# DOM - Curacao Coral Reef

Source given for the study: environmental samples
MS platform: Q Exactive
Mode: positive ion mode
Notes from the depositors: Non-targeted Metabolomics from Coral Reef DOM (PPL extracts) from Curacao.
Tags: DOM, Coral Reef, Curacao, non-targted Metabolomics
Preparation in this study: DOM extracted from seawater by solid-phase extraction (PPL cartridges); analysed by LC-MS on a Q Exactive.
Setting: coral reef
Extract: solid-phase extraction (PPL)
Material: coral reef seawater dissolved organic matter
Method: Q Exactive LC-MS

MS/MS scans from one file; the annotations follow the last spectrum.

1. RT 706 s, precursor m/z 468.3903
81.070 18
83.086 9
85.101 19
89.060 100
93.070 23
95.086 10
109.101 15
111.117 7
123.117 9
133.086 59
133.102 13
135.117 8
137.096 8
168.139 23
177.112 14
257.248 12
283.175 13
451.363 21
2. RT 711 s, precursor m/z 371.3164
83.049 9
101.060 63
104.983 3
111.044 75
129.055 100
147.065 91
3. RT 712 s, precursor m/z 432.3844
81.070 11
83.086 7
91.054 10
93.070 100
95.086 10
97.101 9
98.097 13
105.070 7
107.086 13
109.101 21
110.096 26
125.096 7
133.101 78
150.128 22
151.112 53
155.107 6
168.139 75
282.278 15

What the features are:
1 (468.3903): Composition C24H54NO7+; not identified further.
Peak assignments: 451.363: C24H51O7+; 283.175: C12H27O7+; 257.248: C16H33O2+; 168.139: C10H18NO+; 137.096: C9H13O+; 135.117: C10H15+; 133.102: C10H13+; 123.117: C9H15+; 111.117: C8H15+; 109.101: C8H13+; 95.086: C7H11+; 93.070: C7H9+; 85.101: C6H13+; 83.086: C6H11+; 81.070: C6H9+
2 (371.3164): Putatively Di(2-ethylhexyl) adipate (C22H42O4, [M+H]+): CCCCC(CC)COC(=O)CCCCC(=O)OCC(CC)CCCC.
Peak assignments: 147.065: C6H11O4+; 129.055: C6H9O3+; 111.044: C6H7O2+; 101.060: C5H9O2+; 83.049: C5H7O+
3 (432.3844): C28H50NO2+; most likely C28H49NO2 as [M+H]+. No structure assigned.
Peak assignments: 282.278: C18H36NO+; 168.139: C10H18NO+; 155.107: C9H15O2+; 151.112: C10H15O+; 150.128: C10H16N+; 133.101: C10H13+; 125.096: C8H13O+; 110.096: C7H12N+; 109.101: C8H13+; 107.086: C8H11+; 105.070: C8H9+; 98.097: C6H12N+; 97.101: C7H13+; 95.086: C7H11+; 93.070: C7H9+; 91.054: C7H7+; 83.086: C6H11+; 81.070: C6H9+
